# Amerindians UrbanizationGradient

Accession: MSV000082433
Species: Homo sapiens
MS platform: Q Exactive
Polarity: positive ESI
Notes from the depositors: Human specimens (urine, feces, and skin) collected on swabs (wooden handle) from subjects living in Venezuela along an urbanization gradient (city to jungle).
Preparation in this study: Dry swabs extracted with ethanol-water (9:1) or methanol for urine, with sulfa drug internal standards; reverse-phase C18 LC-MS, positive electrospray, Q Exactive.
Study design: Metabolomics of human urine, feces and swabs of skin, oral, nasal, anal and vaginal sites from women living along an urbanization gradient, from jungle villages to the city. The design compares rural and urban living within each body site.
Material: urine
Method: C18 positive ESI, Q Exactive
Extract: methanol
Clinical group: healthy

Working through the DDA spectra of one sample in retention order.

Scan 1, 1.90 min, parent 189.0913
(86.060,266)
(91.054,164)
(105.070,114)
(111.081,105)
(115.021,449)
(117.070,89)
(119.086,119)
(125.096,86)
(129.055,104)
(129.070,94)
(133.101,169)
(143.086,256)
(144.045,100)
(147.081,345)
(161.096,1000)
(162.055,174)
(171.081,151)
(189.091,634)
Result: The ion is C12H13O2+. Confidence 1.00.
Assigned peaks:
- 189.091 precursor
- 171.081 C12H11O+ (H2O lost)
- 161.096 C11H13O+ (CO lost)
- 147.081 C10H11O+ (C2H2O lost)
- 143.086 C11H11+ (CH2O2 lost)
- 133.101 C10H13+ (C2O2 lost)
- 129.070 C10H9+ (C2H4O2 lost)
- 119.086 C9H11+ (C3H2O2 lost)
- 117.070 C9H9+ (C3H4O2 lost)
- 105.070 C8H9+ (C4H4O2 lost)
- 91.054 C7H7+ (C5H6O2 lost)
Structure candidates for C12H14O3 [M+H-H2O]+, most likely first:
- 7-(5-oxocyclopenten-1-yl)hept-5-ynoic acid, O=C(O)CCCC#CCC1=CCCC1=O (0.09)
- something else (0.91)

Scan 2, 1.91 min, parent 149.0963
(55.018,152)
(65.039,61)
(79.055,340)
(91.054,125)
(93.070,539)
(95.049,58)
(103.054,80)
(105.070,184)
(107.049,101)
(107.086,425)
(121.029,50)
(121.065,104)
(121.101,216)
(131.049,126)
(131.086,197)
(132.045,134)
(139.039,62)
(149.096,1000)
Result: The ion is C10H13O+. Confidence 1.00.
Assigned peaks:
- 149.096 precursor
- 131.086 C10H11+ (H2O lost)
- 121.101 C9H13+ (CO lost)
- 121.065 C8H9O+ (C2H4 lost)
- 107.086 C8H11+ (C2H2O lost)
- 107.049 C7H7O+ (C3H6 lost)
- 105.070 C8H9+ (C2H4O lost)
- 103.054 C8H7+ (C2H6O lost)
- 95.049 C6H7O+ (C4H6 lost)
- 93.070 C7H9+ (C3H4O lost)
- 91.054 C7H7+ (C3H6O lost)
- 79.055 C6H7+ (C4H6O lost)
- 65.039 C5H5+ (C5H8O lost)
- 55.018 C3H3O+ (C7H10 lost)

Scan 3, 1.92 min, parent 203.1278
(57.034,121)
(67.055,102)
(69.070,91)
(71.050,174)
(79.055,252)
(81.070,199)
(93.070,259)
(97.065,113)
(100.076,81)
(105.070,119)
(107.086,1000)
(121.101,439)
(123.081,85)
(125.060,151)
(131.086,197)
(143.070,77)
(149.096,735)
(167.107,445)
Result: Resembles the [M+H]+ spectrum of 10-Hydroxydecanoic acid (O=C(O)CCCCCCCCCO, m/z 189.1485); the precursor differs by +O -H2. Formula C10H18O4, [M+H]+. The link is tentative.
Assigned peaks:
- 167.107 C10H15O2+ (2 H2O lost)
- 149.096 C10H13O+ (3 H2O lost)
- 125.060 C7H9O2+ (C3H10O2 lost)
- 123.081 C8H11O+ (C2H8O3 lost)
- 107.086 C8H11+ (C2H8O4 lost)
- 97.065 C6H9O+
- 93.070 C7H9+
- 81.070 C6H9+
- 79.055 C6H7+
- 71.050 C4H7O+
- 69.070 C5H9+
- 67.055 C5H7+
- 57.034 C3H5O+

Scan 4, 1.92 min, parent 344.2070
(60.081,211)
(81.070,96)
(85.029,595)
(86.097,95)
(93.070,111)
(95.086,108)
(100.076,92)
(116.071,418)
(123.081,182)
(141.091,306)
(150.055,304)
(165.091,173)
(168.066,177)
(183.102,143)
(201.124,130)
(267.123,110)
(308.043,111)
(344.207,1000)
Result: acylcarnitine; CAR 10:2;O2; C17H29NO6; [M+H]+.
Assigned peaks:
- 344.207 precursor
- 267.123 C14H19O5+ (C3H11NO lost)
- 183.102 C10H15O3+
- 168.066 C8H10NO3+
- 165.091 C10H13O2+
- 150.055 C8H8NO2+
- 141.091 C8H13O2+
- 123.081 C8H11O+
- 116.071 C5H10NO2+
- 100.076 C5H10NO+
- 95.086 C7H11+
- 93.070 C7H9+
- 86.097 C5H12N+
- 85.029 C4H5O2+
- 81.070 C6H9+
- 60.081 C3H10N+

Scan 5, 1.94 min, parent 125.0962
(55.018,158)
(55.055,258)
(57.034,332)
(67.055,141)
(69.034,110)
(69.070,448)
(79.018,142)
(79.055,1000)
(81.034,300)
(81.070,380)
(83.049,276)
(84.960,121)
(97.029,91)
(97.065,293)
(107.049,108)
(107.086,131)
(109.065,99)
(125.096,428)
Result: The ion is C8H13O+. Confidence 1.00.
Assigned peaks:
- 125.096 precursor
- 109.065 C7H9O+ (CH4 lost)
- 107.086 C8H11+ (H2O lost)
- 97.065 C6H9O+ (C2H4 lost)
- 83.049 C5H7O+ (C3H6 lost)
- 81.070 C6H9+ (C2H4O lost)
- 81.034 C5H5O+ (C3H8 lost)
- 79.055 C6H7+ (C2H6O lost)
- 69.070 C5H9+ (C3H4O lost)
- 69.034 C4H5O+ (C4H8 lost)
- 67.055 C5H7+ (C3H6O lost)
- 57.034 C3H5O+ (C5H8 lost)
- 55.055 C4H7+ (C4H6O lost)
- 55.018 C3H3O+ (C5H10 lost)

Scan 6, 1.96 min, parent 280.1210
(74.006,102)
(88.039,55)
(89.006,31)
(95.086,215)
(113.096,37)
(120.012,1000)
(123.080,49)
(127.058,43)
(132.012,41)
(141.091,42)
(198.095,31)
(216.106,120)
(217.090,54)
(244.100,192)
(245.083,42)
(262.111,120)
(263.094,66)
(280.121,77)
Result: C11H22NO5S+; most likely C11H21NO5S as [M+H]+. No structure assigned. Confidence 0.99.
Assigned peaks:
- 280.121 precursor
- 263.094 C11H19O5S+ (NH3 lost)
- 262.111 C11H20NO4S+ (H2O lost)
- 245.083 C11H17O4S+ (H2O + NH3 lost)
- 244.100 C11H18NO3S+ (2 H2O lost)
- 217.090 C10H17O3S+ (CH5NO2 lost)
- 216.106 C10H18NO2S+ (CH2O2 + H2O lost)
- 141.091 C8H13O2+
- 132.012 C4H6NO2S+
- 127.058 C7H11S+
- 123.080 C8H11O+
- 120.012 C3H6NO2S+
- 95.086 C7H11+
- 88.039 C3H6NO2+
- 74.006 C2H4NS+
Structure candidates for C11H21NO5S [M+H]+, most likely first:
- CCCCCC(O)C(SCC(N)C(=O)O)C(=O)O (in silico) (0.15)
- something else (0.85)

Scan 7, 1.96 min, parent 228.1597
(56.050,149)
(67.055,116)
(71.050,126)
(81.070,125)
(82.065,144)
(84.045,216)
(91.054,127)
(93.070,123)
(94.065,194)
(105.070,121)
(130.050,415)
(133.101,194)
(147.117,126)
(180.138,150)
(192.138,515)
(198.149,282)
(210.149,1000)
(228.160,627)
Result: The ion is C12H22NO3+. Confidence 1.00.
Assigned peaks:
- 228.160 precursor
- 210.149 C12H20NO2+ (H2O lost)
- 198.149 C11H20NO2+ (CH2O lost)
- 192.138 C12H18NO+ (2 H2O lost)
- 180.138 C11H18NO+ (CH4O2 lost)
- 147.117 C11H15+ (CH7NO3 lost)
- 133.101 C10H13+ (C2H9NO3 lost)
- 130.050 C5H8NO3+ (C7H14 lost)
- 105.070 C8H9+
- 94.065 C6H8N+
- 93.070 C7H9+
- 91.054 C7H7+
- 84.045 C4H6NO+
- 82.065 C5H8N+
- 81.070 C6H9+
- 71.050 C4H7O+
- 67.055 C5H7+
- 56.050 C3H6N+

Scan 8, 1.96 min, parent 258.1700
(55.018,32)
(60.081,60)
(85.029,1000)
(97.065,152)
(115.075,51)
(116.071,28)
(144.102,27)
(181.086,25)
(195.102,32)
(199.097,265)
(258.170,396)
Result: Lipid: CAR 6:1 (C13H23NO4, [M+H]+).
Assigned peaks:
- 258.170 precursor
- 199.097 C10H15O4+ (C3H9N lost)
- 115.075 C6H11O2+
- 97.065 C6H9O+
- 85.029 C4H5O2+
- 60.081 C3H10N+

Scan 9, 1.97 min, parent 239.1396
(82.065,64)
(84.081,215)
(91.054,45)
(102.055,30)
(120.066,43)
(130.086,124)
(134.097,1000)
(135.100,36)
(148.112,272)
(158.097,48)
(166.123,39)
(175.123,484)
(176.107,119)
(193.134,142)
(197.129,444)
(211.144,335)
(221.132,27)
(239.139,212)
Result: C12H19N2O3+; most likely C12H18N2O3 as [M+H]+. No structure assigned. Confidence 0.81.
Assigned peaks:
- 239.139 precursor
- 211.144 C11H19N2O2+ (CO lost)
- 197.129 C10H17N2O2+ (C2H2O lost)
- 193.134 C11H17N2O+ (CH2O2 lost)
- 176.107 C11H14NO+ (CH5NO2 lost)
- 175.123 C11H15N2+ (CH2O2 + H2O lost)
- 158.097 C11H12N+ (CH7NO3 lost)
- 148.112 C10H14N+ (C2H5NO3 lost)
- 134.097 C9H12N+
- 130.086 C6H12NO2+
- 120.066 C4H10NO3+
- 91.054 C7H7+
- 84.081 C5H10N+
- 82.065 C5H8N+
Structure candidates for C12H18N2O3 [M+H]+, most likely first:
- CC(=O)NC(CCCCn1cccc1)C(=O)O (in silico) (0.09)
- CC(=O)c1cccn1CCCCC(N)C(=O)O (in silico) (0.04)
- something else (0.87)

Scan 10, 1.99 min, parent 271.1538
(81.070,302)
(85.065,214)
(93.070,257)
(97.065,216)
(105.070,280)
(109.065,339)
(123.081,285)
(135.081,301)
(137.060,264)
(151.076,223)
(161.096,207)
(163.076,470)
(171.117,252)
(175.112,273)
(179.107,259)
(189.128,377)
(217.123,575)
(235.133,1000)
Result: Ion formula probably C14H23O5+. Another ion of the same compound would help confirm this. Confidence 0.80.
Assigned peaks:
- 235.133 C14H19O3+ (2 H2O lost)
- 217.123 C14H17O2+ (3 H2O lost)
- 189.128 C13H17O+ (CH6O4 lost)
- 179.107 C11H15O2+ (C3H8O3 lost)
- 175.112 C12H15O+ (C2H8O4 lost)
- 171.117 C13H15+
- 161.096 C11H13O+
- 151.076 C9H11O2+
- 137.060 C8H9O2+
- 135.081 C9H11O+
- 123.081 C8H11O+
- 109.065 C7H9O+
- 105.070 C8H9+
- 97.065 C6H9O+
- 93.070 C7H9+
- 85.065 C5H9O+
- 81.070 C6H9+

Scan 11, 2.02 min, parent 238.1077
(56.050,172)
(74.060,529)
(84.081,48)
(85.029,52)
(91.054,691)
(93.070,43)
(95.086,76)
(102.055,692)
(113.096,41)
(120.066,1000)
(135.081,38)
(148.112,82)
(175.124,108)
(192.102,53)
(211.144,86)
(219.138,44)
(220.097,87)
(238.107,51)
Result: C12H15NO4, [M+H]+: C(NC(=O)Cc1ccccc1)(C(=O)O)C(C)O or an isomer (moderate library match).
Assigned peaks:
- 238.107 precursor
- 220.097 C12H14NO3+ (H2O lost)
- 192.102 C11H14NO2+ (CH2O2 lost)
- 120.066 C4H10NO3+
- 102.055 C4H8NO2+
- 91.054 C7H7+
- 74.060 C3H8NO+
- 56.050 C3H6N+

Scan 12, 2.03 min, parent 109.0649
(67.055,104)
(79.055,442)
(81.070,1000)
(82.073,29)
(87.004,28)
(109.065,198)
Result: The ion is C7H9O+. Confidence 1.00.
Assigned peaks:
- 109.065 precursor
- 81.070 C6H9+ (CO lost)
- 79.055 C6H7+ (CH2O lost)
- 67.055 C5H7+ (C2H2O lost)

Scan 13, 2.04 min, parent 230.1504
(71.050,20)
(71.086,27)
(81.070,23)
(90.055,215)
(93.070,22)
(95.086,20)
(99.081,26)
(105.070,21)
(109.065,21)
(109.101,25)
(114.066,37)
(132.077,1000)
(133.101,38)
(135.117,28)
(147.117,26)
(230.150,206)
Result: C10H20N3O3+; most likely C10H19N3O3 as [M+H]+. No structure assigned. Confidence 0.95.
Assigned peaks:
- 230.150 precursor
- 132.077 C4H10N3O2+ (C6H10O lost)
- 90.055 C3H8NO2+

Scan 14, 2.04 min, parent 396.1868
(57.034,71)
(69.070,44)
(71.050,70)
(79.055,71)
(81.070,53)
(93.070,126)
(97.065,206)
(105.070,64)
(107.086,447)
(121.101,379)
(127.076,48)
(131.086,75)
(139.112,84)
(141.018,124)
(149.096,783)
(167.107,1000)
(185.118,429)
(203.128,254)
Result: C16H30NO10+; most likely C16H26O10 as [M+NH4]+. No structure assigned. Confidence 0.99.
Assigned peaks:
- 203.128 C10H19O4+
- 185.118 C10H17O3+
- 167.107 C10H15O2+
- 149.096 C10H13O+
- 141.018 C6H5O4+
- 139.112 C9H15O+
- 131.086 C10H11+
- 127.076 C7H11O2+
- 121.101 C9H13+
- 107.086 C8H11+
- 105.070 C8H9+
- 97.065 C6H9O+
- 93.070 C7H9+
- 81.070 C6H9+
- 79.055 C6H7+
- 71.050 C4H7O+
- 69.070 C5H9+
- 57.034 C3H5O+

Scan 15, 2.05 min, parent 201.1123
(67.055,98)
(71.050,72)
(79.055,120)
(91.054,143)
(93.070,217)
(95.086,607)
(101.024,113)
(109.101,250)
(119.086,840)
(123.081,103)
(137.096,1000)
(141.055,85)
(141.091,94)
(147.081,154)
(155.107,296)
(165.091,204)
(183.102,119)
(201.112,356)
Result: The ion is C10H17O4+. Confidence 1.00.
Assigned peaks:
- 201.112 precursor
- 183.102 C10H15O3+ (H2O lost)
- 165.091 C10H13O2+ (2 H2O lost)
- 155.107 C9H15O2+ (CH2O2 lost)
- 147.081 C10H11O+ (3 H2O lost)
- 141.091 C8H13O2+ (C2H4O2 lost)
- 141.055 C7H9O3+ (C3H8O lost)
- 137.096 C9H13O+ (CH2O2 + H2O lost)
- 123.081 C8H11O+ (C2H6O3 lost)
- 119.086 C9H11+ (CH6O4 lost)
- 109.101 C8H13+ (C2H4O4 lost)
- 101.024 C4H5O3+
- 95.086 C7H11+
- 93.070 C7H9+
- 91.054 C7H7+
- 79.055 C6H7+
- 71.050 C4H7O+
- 67.055 C5H7+

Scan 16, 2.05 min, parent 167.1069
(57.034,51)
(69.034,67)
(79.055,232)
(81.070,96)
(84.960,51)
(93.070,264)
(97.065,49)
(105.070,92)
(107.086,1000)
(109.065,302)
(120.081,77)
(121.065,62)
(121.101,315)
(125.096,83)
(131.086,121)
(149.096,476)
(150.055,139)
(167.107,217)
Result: The ion is C10H15O2+. Confidence 1.00.
Assigned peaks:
- 167.107 precursor
- 149.096 C10H13O+ (H2O lost)
- 131.086 C10H11+ (2 H2O lost)
- 125.096 C8H13O+ (C2H2O lost)
- 121.101 C9H13+ (CH2O2 lost)
- 121.065 C8H9O+ (C2H6O lost)
- 109.065 C7H9O+ (C3H6O lost)
- 107.086 C8H11+ (C2H4O2 lost)
- 105.070 C8H9+ (C2H6O2 lost)
- 97.065 C6H9O+ (C4H6O lost)
- 93.070 C7H9+ (C3H6O2 lost)
- 81.070 C6H9+ (C4H6O2 lost)
- 79.055 C6H7+ (C4H8O2 lost)
- 69.034 C4H5O+ (C6H10O lost)
- 57.034 C3H5O+

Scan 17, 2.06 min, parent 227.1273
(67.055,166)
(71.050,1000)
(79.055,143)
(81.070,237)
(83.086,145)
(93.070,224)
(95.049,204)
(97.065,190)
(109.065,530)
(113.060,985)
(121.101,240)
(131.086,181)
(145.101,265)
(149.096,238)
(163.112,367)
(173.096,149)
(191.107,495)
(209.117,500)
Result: The ion is C12H19O4+. Confidence 1.00.
Assigned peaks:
- 209.117 C12H17O3+ (H2O lost)
- 191.107 C12H15O2+ (2 H2O lost)
- 173.096 C12H13O+ (3 H2O lost)
- 163.112 C11H15O+ (CH2O2 + H2O lost)
- 149.096 C10H13O+ (C2H6O3 lost)
- 145.101 C11H13+ (CH6O4 lost)
- 131.086 C10H11+ (C2H8O4 lost)
- 121.101 C9H13+
- 113.060 C6H9O2+
- 109.065 C7H9O+
- 97.065 C6H9O+
- 95.049 C6H7O+
- 93.070 C7H9+
- 83.086 C6H11+
- 81.070 C6H9+
- 79.055 C6H7+
- 71.050 C4H7O+
- 67.055 C5H7+

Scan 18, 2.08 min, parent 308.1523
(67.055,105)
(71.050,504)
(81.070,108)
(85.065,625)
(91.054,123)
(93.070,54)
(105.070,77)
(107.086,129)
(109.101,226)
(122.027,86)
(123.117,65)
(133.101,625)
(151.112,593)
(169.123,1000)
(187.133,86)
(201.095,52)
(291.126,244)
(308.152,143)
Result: The ion is C13H26NO5S+. Likely class: Carboxylic acids and derivatives. Confidence 0.98.
Assigned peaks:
- 308.152 precursor
- 291.126 C13H23O5S+ (NH3 lost)
- 201.095 C10H17O2S+
- 187.133 C10H19O3+
- 169.123 C10H17O2+
- 151.112 C10H15O+
- 133.101 C10H13+
- 123.117 C9H15+
- 122.027 C3H8NO2S+
- 109.101 C8H13+
- 107.086 C8H11+
- 105.070 C8H9+
- 93.070 C7H9+
- 91.054 C7H7+
- 85.065 C5H9O+
- 81.070 C6H9+
- 71.050 C4H7O+
- 67.055 C5H7+

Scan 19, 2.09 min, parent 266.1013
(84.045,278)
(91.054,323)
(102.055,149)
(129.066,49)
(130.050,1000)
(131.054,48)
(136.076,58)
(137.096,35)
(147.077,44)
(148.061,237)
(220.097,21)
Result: Neutral formula C13H15NO5 ([M+H]+); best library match N-Phenylacetylglutamic acid, SMILES O=C(O)CCC(NC(=O)Cc1ccccc1)C(=O)O.
Assigned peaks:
- 220.097 C12H14NO3+ (CH2O2 lost)
- 148.061 C5H10NO4+ (*NC(CCC(=O)O)C(=O)O)
- 130.050 C5H8NO3+
- 102.055 C4H8NO2+
- 91.054 C7H7+ benzyl/tropylium
- 84.045 C4H6NO+

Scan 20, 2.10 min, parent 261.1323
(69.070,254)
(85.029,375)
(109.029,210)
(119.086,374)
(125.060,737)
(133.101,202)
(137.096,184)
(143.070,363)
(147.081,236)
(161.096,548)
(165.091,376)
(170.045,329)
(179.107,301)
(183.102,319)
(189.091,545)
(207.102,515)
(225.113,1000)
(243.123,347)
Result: C12H21O6+; most likely C12H20O6 as [M+H]+. No structure assigned. Confidence 0.98.
Assigned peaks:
- 243.123 C12H19O5+ (H2O lost)
- 225.113 C12H17O4+ (2 H2O lost)
- 207.102 C12H15O3+ (3 H2O lost)
- 189.091 C12H13O2+ (H8O4 lost)
- 183.102 C10H15O3+ (C2H6O3 lost)
- 179.107 C11H15O2+ (CH6O4 lost)
- 165.091 C10H13O2+ (C2H8O4 lost)
- 161.096 C11H13O+
- 147.081 C10H11O+
- 143.070 C7H11O3+
- 137.096 C9H13O+
- 133.101 C10H13+
- 125.060 C7H9O2+
- 119.086 C9H11+
- 109.029 C6H5O2+
- 85.029 C4H5O2+
- 69.070 C5H9+

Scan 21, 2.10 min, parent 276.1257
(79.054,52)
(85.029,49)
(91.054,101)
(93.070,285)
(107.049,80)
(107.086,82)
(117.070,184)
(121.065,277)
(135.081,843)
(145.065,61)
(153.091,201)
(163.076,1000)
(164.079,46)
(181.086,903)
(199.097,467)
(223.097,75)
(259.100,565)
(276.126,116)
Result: C12H22NO4S+; most likely C12H18O4S as [M+NH4]+. No structure assigned. Confidence 0.93.
Assigned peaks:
- 276.126 precursor
- 259.100 C12H19O4S+ (NH3 lost)
- 199.097 C10H15O4+ (C2H7NS lost)
- 181.086 C10H13O3+ (C2H9NOS lost)
- 163.076 C10H11O2+
- 153.091 C9H13O2+
- 145.065 C10H9O+
- 135.081 C9H11O+
- 121.065 C8H9O+
- 117.070 C9H9+
- 107.086 C8H11+
- 107.049 C7H7O+
- 93.070 C7H9+
- 91.054 C7H7+
- 85.029 C4H5O2+
- 79.054 C6H7+

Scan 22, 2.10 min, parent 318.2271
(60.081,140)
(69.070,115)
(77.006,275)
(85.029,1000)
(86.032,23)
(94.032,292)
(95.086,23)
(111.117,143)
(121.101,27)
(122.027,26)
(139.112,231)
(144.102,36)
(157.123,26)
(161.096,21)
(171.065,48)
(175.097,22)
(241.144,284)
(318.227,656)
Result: Level 3: CAR 9:0;O | C16H31NO5 | [M+H]+.
Assigned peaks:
- 318.227 precursor
- 241.144 C13H21O4+ (C3H11NO lost)
- 171.065 C8H11O4+
- 139.112 C9H15O+
- 111.117 C8H15+
- 85.029 C4H5O2+
- 69.070 C5H9+
- 60.081 C3H10N+

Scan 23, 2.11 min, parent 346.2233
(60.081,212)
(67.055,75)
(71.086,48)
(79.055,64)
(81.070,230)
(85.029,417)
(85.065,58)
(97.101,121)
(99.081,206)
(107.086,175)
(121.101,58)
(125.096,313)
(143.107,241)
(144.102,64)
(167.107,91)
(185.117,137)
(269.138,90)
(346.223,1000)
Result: Level 3: CAR 10:1;O2 | C17H31NO6 | [M+H]+.
Assigned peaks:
- 346.223 precursor
- 269.138 C14H21O5+ (C3H11NO lost)
- 185.117 C10H17O3+
- 167.107 C10H15O2+
- 144.102 C7H14NO2+
- 143.107 C8H15O2+
- 125.096 C8H13O+
- 121.101 C9H13+
- 107.086 C8H11+
- 99.081 C6H11O+
- 97.101 C7H13+
- 85.065 C5H9O+
- 85.029 C4H5O2+
- 81.070 C6H9+
- 79.055 C6H7+
- 71.086 C5H11+
- 67.055 C5H7+
- 60.081 C3H10N+

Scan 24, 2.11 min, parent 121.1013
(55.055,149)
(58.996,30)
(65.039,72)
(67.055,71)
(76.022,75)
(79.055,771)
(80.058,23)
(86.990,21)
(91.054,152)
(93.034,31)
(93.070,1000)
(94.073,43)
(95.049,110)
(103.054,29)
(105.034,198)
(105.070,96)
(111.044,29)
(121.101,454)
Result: The ion is C9H13+. Confidence 1.00.
Assigned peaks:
- 121.101 precursor
- 105.070 C8H9+ (CH4 lost)
- 93.070 C7H9+ (C2H4 lost)
- 91.054 C7H7+ (C2H6 lost)
- 79.055 C6H7+ (C3H6 lost)
- 67.055 C5H7+ (C4H6 lost)
- 65.039 C5H5+ (C4H8 lost)
- 55.055 C4H7+ (C5H6 lost)

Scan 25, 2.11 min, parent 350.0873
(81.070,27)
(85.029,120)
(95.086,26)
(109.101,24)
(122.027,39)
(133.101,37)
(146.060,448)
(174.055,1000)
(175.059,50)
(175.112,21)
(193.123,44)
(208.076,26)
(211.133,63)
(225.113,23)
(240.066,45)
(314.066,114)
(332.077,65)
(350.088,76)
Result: C16H16NO8+; most likely C16H15NO8 as [M+H]+. No structure assigned. Confidence 0.97.
Assigned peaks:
- 350.088 precursor
- 332.077 C16H14NO7+ (H2O lost)
- 314.066 C16H12NO6+ (2 H2O lost)
- 240.066 C14H10NO3+
- 174.055 C10H8NO2+
- 146.060 C9H8NO+
- 85.029 C4H5O2+

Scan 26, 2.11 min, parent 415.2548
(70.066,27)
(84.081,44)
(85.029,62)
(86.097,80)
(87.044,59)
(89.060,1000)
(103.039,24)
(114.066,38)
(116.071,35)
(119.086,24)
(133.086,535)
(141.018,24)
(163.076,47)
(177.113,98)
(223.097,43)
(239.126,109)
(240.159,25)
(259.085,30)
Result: C18H38O10, seen as [M+H]+; assigned to Nonaethylene glycol, OCCOCCOCCOCCOCCOCCOCCOCCOCCO. Confidence 0.91.
Assigned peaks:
- 223.097 C12H15O4+
- 177.113 C8H17O4+ (*CCOCCOCCOCCO)
- 163.076 C10H11O2+
- 133.086 C6H13O3+ (*CCOCCOCCO)
- 89.060 C4H9O2+ (*CCOCCO)
- 87.044 C4H7O2+
- 85.029 C4H5O2+
Structure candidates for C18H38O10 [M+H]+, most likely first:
- Nonaethylene glycol, OCCOCCOCCOCCOCCOCCOCCOCCOCCO (0.91)
- something else (0.09)

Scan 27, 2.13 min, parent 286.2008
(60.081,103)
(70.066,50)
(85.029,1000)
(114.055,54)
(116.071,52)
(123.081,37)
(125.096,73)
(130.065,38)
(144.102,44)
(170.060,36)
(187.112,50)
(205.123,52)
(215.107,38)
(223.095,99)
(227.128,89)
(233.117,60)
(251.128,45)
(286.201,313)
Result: acylcarnitine; CAR 8:1; C15H27NO4; [M+H]+.
Assigned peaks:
- 286.201 precursor
- 227.128 C12H19O4+ (C3H9N lost)
- 205.123 C13H17O2+ (C2H11NO2 lost)
- 187.112 C13H15O+ (C2H13NO3 lost)
- 144.102 C7H14NO2+
- 125.096 C8H13O+
- 116.071 C5H10NO2+
- 114.055 C5H8NO2+
- 85.029 C4H5O2+
- 70.066 C4H8N+
- 60.081 C3H10N+

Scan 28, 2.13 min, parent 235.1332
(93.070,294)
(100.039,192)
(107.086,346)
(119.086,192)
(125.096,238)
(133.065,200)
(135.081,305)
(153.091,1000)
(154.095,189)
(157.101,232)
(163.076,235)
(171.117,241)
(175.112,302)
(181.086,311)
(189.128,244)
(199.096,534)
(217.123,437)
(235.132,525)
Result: The ion is C14H19O3+. Confidence 1.00.
Assigned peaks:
- 235.132 precursor
- 217.123 C14H17O2+ (H2O lost)
- 189.128 C13H17O+ (CH2O2 lost)
- 181.086 C10H13O3+ (C4H6 lost)
- 175.112 C12H15O+ (C2H4O2 lost)
- 171.117 C13H15+ (CH2O2 + H2O lost)
- 163.076 C10H11O2+ (C4H8O lost)
- 157.101 C12H13+ (C2H6O3 lost)
- 153.091 C9H13O2+ (C5H6O lost)
- 135.081 C9H11O+
- 133.065 C9H9O+
- 125.096 C8H13O+
- 119.086 C9H11+
- 107.086 C8H11+
- 93.070 C7H9+

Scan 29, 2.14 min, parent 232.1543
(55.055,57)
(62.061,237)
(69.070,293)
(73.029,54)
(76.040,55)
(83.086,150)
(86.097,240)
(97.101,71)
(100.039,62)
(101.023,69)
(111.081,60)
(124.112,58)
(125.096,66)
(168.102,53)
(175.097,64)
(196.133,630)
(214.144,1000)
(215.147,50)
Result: The ion is C11H22NO4+. Confidence 1.00.
Assigned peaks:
- 214.144 C11H20NO3+ (H2O lost)
- 196.133 C11H18NO2+ (2 H2O lost)
- 175.097 C8H15O4+ (C3H7N lost)
- 168.102 C9H14NO2+ (C2H8O2 lost)
- 125.096 C8H13O+
- 124.112 C8H14N+
- 111.081 C7H11O+
- 101.023 C4H5O3+
- 100.039 C4H6NO2+
- 97.101 C7H13+
- 86.097 C5H12N+
- 83.086 C6H11+
- 76.040 C2H6NO2+
- 73.029 C3H5O2+
- 69.070 C5H9+
- 62.061 C2H8NO+
- 55.055 C4H7+
